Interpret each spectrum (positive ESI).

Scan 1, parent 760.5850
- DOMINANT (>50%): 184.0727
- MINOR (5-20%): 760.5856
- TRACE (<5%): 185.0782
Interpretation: Fragments are those of a phosphatidylcholine. Mass fits PC 34:1, C42H82NO8P, as [M+H]+. Sum composition; the individual chains are not resolved. Retention time: 24.0 min.
Peak assignments: 184.0727: C5H15NO4P+; 760.5856: C42H83NO8P+ precursor

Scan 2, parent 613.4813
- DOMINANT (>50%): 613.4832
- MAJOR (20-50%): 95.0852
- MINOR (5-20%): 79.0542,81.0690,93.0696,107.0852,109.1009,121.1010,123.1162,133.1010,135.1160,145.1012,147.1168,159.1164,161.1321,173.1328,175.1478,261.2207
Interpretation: Ion formula C39H65O5+; adduct and structure open. Class: Glycerolipids. Estimated probability 1.00. Retention time: 23.8 min.
Peak assignments: 79.0542: C6H7+; 81.0690: C6H9+; 93.0696: C7H9+; 95.0852: C7H11+; 107.0852: C8H11+; 109.1009: C8H13+; 121.1010: C9H13+; 123.1162: C9H15+; 133.1010: C10H13+; 135.1160: C10H15+; 145.1012: C11H13+; 147.1168: C11H15+; 159.1164: C12H15+; 161.1321: C12H17+; 173.1328: C13H17+; 175.1478: C13H19+; 261.2207: C18H29O+; 613.4832: C39H65O5+ precursor

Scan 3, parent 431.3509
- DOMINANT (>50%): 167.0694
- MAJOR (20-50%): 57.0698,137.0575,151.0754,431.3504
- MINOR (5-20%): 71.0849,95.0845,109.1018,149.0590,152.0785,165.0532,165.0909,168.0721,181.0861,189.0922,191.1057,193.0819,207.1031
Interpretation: Best ion formula, uncertain: C28H47O3+. Estimated probability 0.78. Retention time: 23.6 min.
Peak assignments: 57.0698: C4H9+; 71.0849: C5H11+; 95.0845: C7H11+; 109.1018: C8H13+; 149.0590: C9H9O2+; 151.0754: C9H11O2+; 165.0909: C10H13O2+; 167.0694: C9H11O3+; 181.0861: C10H13O3+; 191.1057: C12H15O2+; 431.3504: C28H47O3+ precursor

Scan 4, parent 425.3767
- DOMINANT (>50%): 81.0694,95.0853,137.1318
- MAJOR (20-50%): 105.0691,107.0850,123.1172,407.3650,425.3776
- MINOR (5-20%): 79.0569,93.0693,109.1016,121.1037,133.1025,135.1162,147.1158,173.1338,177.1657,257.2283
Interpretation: Ion formula C30H49O+; adduct and structure open. Class: Prenol lipids. Estimated probability 0.99. Retention time: 23.5 min.
Peak assignments: 81.0694: C6H9+; 93.0693: C7H9+; 95.0853: C7H11+; 105.0691: C8H9+; 107.0850: C8H11+; 109.1016: C8H13+; 123.1172: C9H15+; 135.1162: C10H15+; 137.1318: C10H17+; 147.1158: C11H15+; 407.3650: C30H47+ (H2O lost); 425.3776: C30H49O+ precursor

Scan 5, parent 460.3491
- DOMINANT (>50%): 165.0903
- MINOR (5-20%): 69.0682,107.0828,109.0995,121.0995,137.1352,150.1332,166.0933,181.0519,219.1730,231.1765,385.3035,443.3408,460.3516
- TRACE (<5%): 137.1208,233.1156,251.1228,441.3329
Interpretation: Unassigned. Retention time: 23.0 min.

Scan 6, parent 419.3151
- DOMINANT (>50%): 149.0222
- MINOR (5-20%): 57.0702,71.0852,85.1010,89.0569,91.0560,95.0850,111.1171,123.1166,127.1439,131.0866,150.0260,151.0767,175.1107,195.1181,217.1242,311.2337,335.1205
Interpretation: Ion formula C26H43O4+; adduct and structure open. Class: Benzene and substituted derivatives. Estimated probability 0.98. Retention time: 23.9 min.
Peak assignments: 57.0702: C4H9+; 71.0852: C5H11+; 85.1010: C6H13+; 95.0850: C7H11+; 111.1171: C8H15+; 123.1166: C9H15+; 149.0222: C8H5O3+; 175.1107: C12H15O+

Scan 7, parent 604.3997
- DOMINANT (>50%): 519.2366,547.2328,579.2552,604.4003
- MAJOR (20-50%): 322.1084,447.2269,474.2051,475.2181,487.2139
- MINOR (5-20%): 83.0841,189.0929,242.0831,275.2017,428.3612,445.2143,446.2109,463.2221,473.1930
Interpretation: Not annotated. Retention time: 23.0 min.

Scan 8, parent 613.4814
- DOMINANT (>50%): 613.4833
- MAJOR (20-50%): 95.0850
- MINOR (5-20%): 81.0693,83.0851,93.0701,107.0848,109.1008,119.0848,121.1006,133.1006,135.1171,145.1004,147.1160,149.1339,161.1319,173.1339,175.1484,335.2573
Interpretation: C39H65O5+; most likely C39H64O5 as [M+H]+. No structure assigned. Class: Glycerolipids. Estimated probability 0.95. Retention time: 23.5 min.
Peak assignments: 81.0693: C6H9+; 83.0851: C6H11+; 93.0701: C7H9+; 95.0850: C7H11+; 107.0848: C8H11+; 109.1008: C8H13+; 119.0848: C9H11+; 121.1006: C9H13+; 133.1006: C10H13+; 135.1171: C10H15+; 145.1004: C11H13+; 147.1160: C11H15+; 161.1319: C12H17+; 175.1484: C13H19+; 335.2573: C21H35O3+; 613.4833: C39H65O5+ precursor

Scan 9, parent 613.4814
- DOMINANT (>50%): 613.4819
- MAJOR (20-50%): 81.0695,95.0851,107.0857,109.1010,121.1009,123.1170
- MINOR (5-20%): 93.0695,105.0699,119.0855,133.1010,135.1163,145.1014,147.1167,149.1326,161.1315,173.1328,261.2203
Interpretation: Ion formula C39H65O5+; adduct and structure open. Class: Glycerolipids. Estimated probability 1.00. Retention time: 24.0 min.
Peak assignments: 81.0695: C6H9+; 93.0695: C7H9+; 95.0851: C7H11+; 105.0699: C8H9+; 107.0857: C8H11+; 109.1010: C8H13+; 119.0855: C9H11+; 121.1009: C9H13+; 123.1170: C9H15+; 133.1010: C10H13+; 135.1163: C10H15+; 145.1014: C11H13+; 147.1167: C11H15+; 149.1326: C11H17+; 161.1315: C12H17+; 173.1328: C13H17+; 261.2203: C18H29O+; 613.4819: C39H65O5+ precursor

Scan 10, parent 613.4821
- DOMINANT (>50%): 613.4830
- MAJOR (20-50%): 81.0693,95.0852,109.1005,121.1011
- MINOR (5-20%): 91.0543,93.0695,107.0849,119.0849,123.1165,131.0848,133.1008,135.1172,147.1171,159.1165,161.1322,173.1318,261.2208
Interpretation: Ion formula C39H65O5+; adduct and structure open. Class: Glycerolipids. Estimated probability 1.00. Retention time: 24.0 min.
Peak assignments: 81.0693: C6H9+; 91.0543: C7H7+; 93.0695: C7H9+; 95.0852: C7H11+; 107.0849: C8H11+; 109.1005: C8H13+; 119.0849: C9H11+; 121.1011: C9H13+; 123.1165: C9H15+; 131.0848: C10H11+; 133.1008: C10H13+; 135.1172: C10H15+; 147.1171: C11H15+; 159.1165: C12H15+; 161.1322: C12H17+; 173.1318: C13H17+; 261.2208: C18H29O+; 613.4830: C39H65O5+ precursor

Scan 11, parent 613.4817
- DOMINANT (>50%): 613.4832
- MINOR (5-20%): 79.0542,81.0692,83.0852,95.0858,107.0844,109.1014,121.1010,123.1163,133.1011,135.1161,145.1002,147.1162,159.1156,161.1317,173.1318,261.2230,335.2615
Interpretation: C39H65O5+; most likely C39H64O5 as [M+H]+. No structure assigned. Class: Glycerolipids. Estimated probability 0.95. Retention time: 23.5 min.
Peak assignments: 79.0542: C6H7+; 81.0692: C6H9+; 83.0852: C6H11+; 95.0858: C7H11+; 107.0844: C8H11+; 109.1014: C8H13+; 121.1010: C9H13+; 123.1163: C9H15+; 133.1011: C10H13+; 135.1161: C10H15+; 145.1002: C11H13+; 147.1162: C11H15+; 159.1156: C12H15+; 161.1317: C12H17+; 173.1318: C13H17+; 613.4832: C39H65O5+ precursor

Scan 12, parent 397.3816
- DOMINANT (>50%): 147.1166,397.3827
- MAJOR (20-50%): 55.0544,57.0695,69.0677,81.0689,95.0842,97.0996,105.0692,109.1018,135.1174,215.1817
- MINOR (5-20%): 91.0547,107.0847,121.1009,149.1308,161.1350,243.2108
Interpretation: Ion formula C29H49+; adduct and structure open. Estimated probability 0.99. Retention time: 23.9 min.
Peak assignments: 55.0544: C4H7+; 57.0695: C4H9+; 81.0689: C6H9+; 91.0547: C7H7+; 105.0692: C8H9+; 107.0847: C8H11+; 109.1018: C8H13+; 121.1009: C9H13+; 135.1174: C10H15+; 147.1166: C11H15+; 243.2108: C18H27+ (C11H22 lost); 397.3827: C29H49+ precursor

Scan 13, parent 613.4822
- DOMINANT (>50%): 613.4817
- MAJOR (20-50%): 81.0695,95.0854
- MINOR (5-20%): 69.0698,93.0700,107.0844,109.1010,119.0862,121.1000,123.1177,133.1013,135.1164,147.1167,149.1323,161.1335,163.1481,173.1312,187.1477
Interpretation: Ion formula C39H65O5+; adduct and structure open. Class: Glycerolipids. Estimated probability 1.00. Retention time: 23.7 min.
Peak assignments: 69.0698: C5H9+; 81.0695: C6H9+; 93.0700: C7H9+; 95.0854: C7H11+; 107.0844: C8H11+; 109.1010: C8H13+; 119.0862: C9H11+; 121.1000: C9H13+; 133.1013: C10H13+; 135.1164: C10H15+; 147.1167: C11H15+; 149.1323: C11H17+; 163.1481: C12H19+; 173.1312: C13H17+; 187.1477: C14H19+; 613.4817: C39H65O5+ precursor

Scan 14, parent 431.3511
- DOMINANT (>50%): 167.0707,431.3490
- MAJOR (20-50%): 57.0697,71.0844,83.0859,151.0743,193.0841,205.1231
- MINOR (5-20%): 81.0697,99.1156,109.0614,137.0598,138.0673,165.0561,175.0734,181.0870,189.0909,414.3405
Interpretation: Ion formula C28H47O3+; adduct and structure open. Estimated probability 0.97. Retention time: 23.4 min.
Peak assignments: 57.0697: C4H9+; 71.0844: C5H11+; 81.0697: C6H9+; 83.0859: C6H11+; 99.1156: C7H15+; 137.0598: C8H9O2+; 138.0673: C8H10O2+•; 151.0743: C9H11O2+; 167.0707: C9H11O3+; 189.0909: C12H13O2+; 431.3490: C28H47O3+ precursor

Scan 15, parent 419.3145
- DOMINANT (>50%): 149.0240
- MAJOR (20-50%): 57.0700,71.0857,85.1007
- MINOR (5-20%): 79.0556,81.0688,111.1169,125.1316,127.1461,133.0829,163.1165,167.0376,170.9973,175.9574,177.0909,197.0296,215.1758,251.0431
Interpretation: Ion formula C26H43O4+; adduct and structure open. Class: Benzene and substituted derivatives. Estimated probability 0.98. Retention time: 23.8 min.
Peak assignments: 57.0700: C4H9+; 71.0857: C5H11+; 81.0688: C6H9+; 85.1007: C6H13+; 111.1169: C8H15+; 125.1316: C9H17+; 149.0240: C8H5O3+; 177.0909: C11H13O2+
Structure candidates for C26H42O4 [M+H]+, most likely first: Diisononyl phthalate, CC(C)CCCCCCOC(=O)c1ccccc1C(=O)OCCCCCCC(C)C (10%); Maxacalcitol, C=C1C(=CC=C2CCCC3(C)C2CCC3C(C)OCCC(C)(C)O)CC(O)CC1O (9%); Bis(3,5,5-trimethylhexyl) phthalate, CC(CCOC(=O)c1ccccc1C(=O)OCCC(C)CC(C)(C)C)CC(C)(C)C (6%); none of these (75%)

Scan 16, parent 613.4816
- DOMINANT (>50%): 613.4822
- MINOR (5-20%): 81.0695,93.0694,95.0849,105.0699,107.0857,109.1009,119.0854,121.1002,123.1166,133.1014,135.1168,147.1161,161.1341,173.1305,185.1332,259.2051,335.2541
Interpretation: Ion formula C39H65O5+; adduct and structure open. Class: Glycerolipids. Estimated probability 1.00. Retention time: 23.7 min.
Peak assignments: 81.0695: C6H9+; 93.0694: C7H9+; 95.0849: C7H11+; 105.0699: C8H9+; 107.0857: C8H11+; 109.1009: C8H13+; 119.0854: C9H11+; 121.1002: C9H13+; 123.1166: C9H15+; 133.1014: C10H13+; 135.1168: C10H15+; 147.1161: C11H15+; 185.1332: C14H17+; 259.2051: C18H27O+; 613.4822: C39H65O5+ precursor

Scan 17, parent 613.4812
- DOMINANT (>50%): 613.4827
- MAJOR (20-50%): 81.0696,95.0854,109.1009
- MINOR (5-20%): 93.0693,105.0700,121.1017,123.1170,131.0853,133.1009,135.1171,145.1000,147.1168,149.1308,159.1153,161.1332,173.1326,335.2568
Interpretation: Ion formula C39H65O5+; adduct and structure open. Class: Glycerolipids. Estimated probability 1.00. Retention time: 23.8 min.
Peak assignments: 81.0696: C6H9+; 93.0693: C7H9+; 95.0854: C7H11+; 105.0700: C8H9+; 109.1009: C8H13+; 121.1017: C9H13+; 123.1170: C9H15+; 131.0853: C10H11+; 133.1009: C10H13+; 135.1171: C10H15+; 145.1000: C11H13+; 147.1168: C11H15+; 173.1326: C13H17+; 335.2568: C21H35O3+; 613.4827: C39H65O5+ precursor

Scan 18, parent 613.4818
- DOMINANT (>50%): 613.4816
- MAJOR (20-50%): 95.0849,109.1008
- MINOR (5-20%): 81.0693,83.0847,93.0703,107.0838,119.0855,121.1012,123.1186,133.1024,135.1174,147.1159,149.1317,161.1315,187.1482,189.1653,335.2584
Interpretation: C39H65O5+; most likely C39H64O5 as [M+H]+. No structure assigned. Class: Glycerolipids. Estimated probability 0.92. Retention time: 23.2 min.
Peak assignments: 81.0693: C6H9+; 83.0847: C6H11+; 93.0703: C7H9+; 95.0849: C7H11+; 109.1008: C8H13+; 119.0855: C9H11+; 121.1012: C9H13+; 135.1174: C10H15+; 147.1159: C11H15+; 149.1317: C11H17+; 161.1315: C12H17+; 187.1482: C14H19+; 335.2584: C21H35O3+; 613.4816: C39H65O5+ precursor

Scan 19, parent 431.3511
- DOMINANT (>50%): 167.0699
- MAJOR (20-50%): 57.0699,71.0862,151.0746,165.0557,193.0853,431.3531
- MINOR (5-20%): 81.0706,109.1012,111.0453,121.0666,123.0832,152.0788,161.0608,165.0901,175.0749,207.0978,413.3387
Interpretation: Best ion formula, uncertain: C28H47O3+. Estimated probability 0.78. Retention time: 23.8 min.
Peak assignments: 57.0699: C4H9+; 71.0862: C5H11+; 81.0706: C6H9+; 109.1012: C8H13+; 151.0746: C9H11O2+; 165.0901: C10H13O2+; 167.0699: C9H11O3+; 175.0749: C11H11O2+; 193.0853: C11H13O3+; 413.3387: C28H45O2+ (H2O lost); 431.3531: C28H47O3+ precursor

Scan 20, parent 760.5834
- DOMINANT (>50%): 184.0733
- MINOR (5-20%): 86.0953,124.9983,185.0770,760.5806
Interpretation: [M+H]+ of PC 34:1, C42H82NO8P (rule-based lipid annotation). Retention time: 23.7 min.
Peak assignments: 86.0953: C5H12N+; 184.0733: C5H15NO4P+; 760.5806: C42H83NO8P+ precursor

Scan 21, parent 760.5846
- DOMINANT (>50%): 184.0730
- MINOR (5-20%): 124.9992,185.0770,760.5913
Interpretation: [M+H]+ of PC 34:1, C42H82NO8P (rule-based lipid annotation). Only the total of carbons and double bonds is known. Retention time: 23.5 min.
Peak assignments: 124.9992: C2H6O4P+; 184.0730: C5H15NO4P+; 760.5913: C42H83NO8P+ precursor

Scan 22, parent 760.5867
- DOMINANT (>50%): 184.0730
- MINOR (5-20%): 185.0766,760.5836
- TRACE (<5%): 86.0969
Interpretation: [M+H]+ of PC 34:1, C42H82NO8P (rule-based lipid annotation). Retention time: 23.8 min.
Peak assignments: 86.0969: C5H12N+; 184.0730: C5H15NO4P+; 760.5836: C42H83NO8P+ precursor

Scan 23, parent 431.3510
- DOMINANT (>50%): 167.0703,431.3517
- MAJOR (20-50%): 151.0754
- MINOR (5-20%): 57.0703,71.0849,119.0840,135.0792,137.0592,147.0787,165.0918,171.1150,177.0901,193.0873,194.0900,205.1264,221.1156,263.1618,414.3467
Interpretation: Ion formula C28H47O3+; adduct and structure open. Estimated probability 0.91. Retention time: 23.2 min.
Peak assignments: 57.0703: C4H9+; 71.0849: C5H11+; 135.0792: C9H11O+; 137.0592: C8H9O2+; 151.0754: C9H11O2+; 167.0703: C9H11O3+; 177.0901: C11H13O2+; 221.1156: C13H17O3+; 414.3467: C28H46O2+•; 431.3517: C28H47O3+ precursor

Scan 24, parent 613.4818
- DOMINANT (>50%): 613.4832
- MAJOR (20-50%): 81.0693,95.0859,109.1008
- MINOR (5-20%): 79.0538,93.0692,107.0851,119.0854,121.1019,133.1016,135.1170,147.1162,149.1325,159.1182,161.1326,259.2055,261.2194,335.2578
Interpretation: Ion formula C39H65O5+; adduct and structure open. Class: Glycerolipids. Estimated probability 1.00. Retention time: 23.8 min.
Peak assignments: 79.0538: C6H7+; 81.0693: C6H9+; 93.0692: C7H9+; 95.0859: C7H11+; 107.0851: C8H11+; 109.1008: C8H13+; 119.0854: C9H11+; 121.1019: C9H13+; 133.1016: C10H13+; 135.1170: C10H15+; 147.1162: C11H15+; 149.1325: C11H17+; 161.1326: C12H17+; 259.2055: C18H27O+; 261.2194: C18H29O+; 335.2578: C21H35O3+; 613.4832: C39H65O5+ precursor

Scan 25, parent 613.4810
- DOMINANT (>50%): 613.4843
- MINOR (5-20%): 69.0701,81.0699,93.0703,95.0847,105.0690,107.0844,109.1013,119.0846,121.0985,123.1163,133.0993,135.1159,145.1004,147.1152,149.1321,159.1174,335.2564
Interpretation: C39H65O5+; most likely C39H64O5 as [M+H]+. No structure assigned. Class: Glycerolipids. Estimated probability 0.93. Retention time: 23.2 min.
Peak assignments: 69.0701: C5H9+; 81.0699: C6H9+; 93.0703: C7H9+; 95.0847: C7H11+; 105.0690: C8H9+; 107.0844: C8H11+; 109.1013: C8H13+; 119.0846: C9H11+; 123.1163: C9H15+; 135.1159: C10H15+; 145.1004: C11H13+; 149.1321: C11H17+; 159.1174: C12H15+; 335.2564: C21H35O3+; 613.4843: C39H65O5+ precursor

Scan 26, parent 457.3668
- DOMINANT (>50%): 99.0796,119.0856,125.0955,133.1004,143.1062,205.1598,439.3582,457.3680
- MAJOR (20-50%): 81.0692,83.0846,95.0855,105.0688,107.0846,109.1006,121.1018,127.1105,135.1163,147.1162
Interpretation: Ion formula C30H49O3+; adduct and structure open. Estimated probability 1.00. Retention time: 23.7 min.
Peak assignments: 81.0692: C6H9+; 83.0846: C6H11+; 95.0855: C7H11+; 99.0796: C6H11O+; 105.0688: C8H9+; 107.0846: C8H11+; 109.1006: C8H13+; 119.0856: C9H11+; 121.1018: C9H13+; 125.0955: C8H13O+; 127.1105: C8H15O+; 133.1004: C10H13+; 135.1163: C10H15+; 143.1062: C8H15O2+; 147.1162: C11H15+; 439.3582: C30H47O2+ (H2O lost); 457.3680: C30H49O3+ precursor

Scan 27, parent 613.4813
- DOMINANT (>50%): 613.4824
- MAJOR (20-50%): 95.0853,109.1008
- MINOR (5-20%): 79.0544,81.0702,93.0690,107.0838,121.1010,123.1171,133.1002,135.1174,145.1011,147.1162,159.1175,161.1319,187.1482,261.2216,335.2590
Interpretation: Ion formula C39H65O5+; adduct and structure open. Class: Glycerolipids. Estimated probability 1.00. Retention time: 23.8 min.
Peak assignments: 79.0544: C6H7+; 81.0702: C6H9+; 93.0690: C7H9+; 95.0853: C7H11+; 109.1008: C8H13+; 121.1010: C9H13+; 123.1171: C9H15+; 133.1002: C10H13+; 135.1174: C10H15+; 145.1011: C11H13+; 147.1162: C11H15+; 161.1319: C12H17+; 187.1482: C14H19+; 261.2216: C18H29O+; 335.2590: C21H35O3+; 613.4824: C39H65O5+ precursor

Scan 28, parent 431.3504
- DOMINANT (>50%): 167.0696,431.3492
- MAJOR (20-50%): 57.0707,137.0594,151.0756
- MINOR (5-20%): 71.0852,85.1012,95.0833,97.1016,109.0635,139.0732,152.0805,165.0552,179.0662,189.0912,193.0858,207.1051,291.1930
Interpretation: Best ion formula, uncertain: C28H47O3+. Estimated probability 0.78. Retention time: 23.6 min.
Peak assignments: 57.0707: C4H9+; 71.0852: C5H11+; 85.1012: C6H13+; 97.1016: C7H13+; 137.0594: C8H9O2+; 151.0756: C9H11O2+; 165.0552: C9H9O3+; 167.0696: C9H11O3+; 189.0912: C12H13O2+; 193.0858: C11H13O3+; 431.3492: C28H47O3+ precursor

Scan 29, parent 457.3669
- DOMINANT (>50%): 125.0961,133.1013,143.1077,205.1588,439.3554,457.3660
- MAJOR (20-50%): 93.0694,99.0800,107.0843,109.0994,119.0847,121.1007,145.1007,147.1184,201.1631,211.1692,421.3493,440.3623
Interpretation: Ion formula C30H49O3+; adduct and structure open. Estimated probability 1.00. Retention time: 23.7 min.
Peak assignments: 93.0694: C7H9+; 99.0800: C6H11O+; 119.0847: C9H11+; 121.1007: C9H13+; 125.0961: C8H13O+; 133.1013: C10H13+; 145.1007: C11H13+; 201.1631: C15H21+; 205.1588: C14H21O+; 211.1692: C13H23O2+; 439.3554: C30H47O2+ (H2O lost); 440.3623: C30H48O2+•; 457.3660: C30H49O3+ precursor

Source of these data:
Source: Nepenthes x ventrata
Instrument: Bruker Daltonics maXis series
Preparation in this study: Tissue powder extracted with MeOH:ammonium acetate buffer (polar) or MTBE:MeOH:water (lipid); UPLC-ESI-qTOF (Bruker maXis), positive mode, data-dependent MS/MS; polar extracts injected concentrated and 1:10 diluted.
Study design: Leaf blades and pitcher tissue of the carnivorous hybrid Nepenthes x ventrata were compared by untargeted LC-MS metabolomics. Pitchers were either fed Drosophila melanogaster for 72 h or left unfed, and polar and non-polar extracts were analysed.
Sample metadata: extract: polar (methanol buffer); method: concentrated injection, positive mode; material: leaf blade; treatment: fed Drosophila melanogaster; time: 72 h
Title: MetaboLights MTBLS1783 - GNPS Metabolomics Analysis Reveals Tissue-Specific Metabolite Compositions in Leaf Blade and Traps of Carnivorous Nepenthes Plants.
Keywords: GNPS Metabolomics MetaboLights
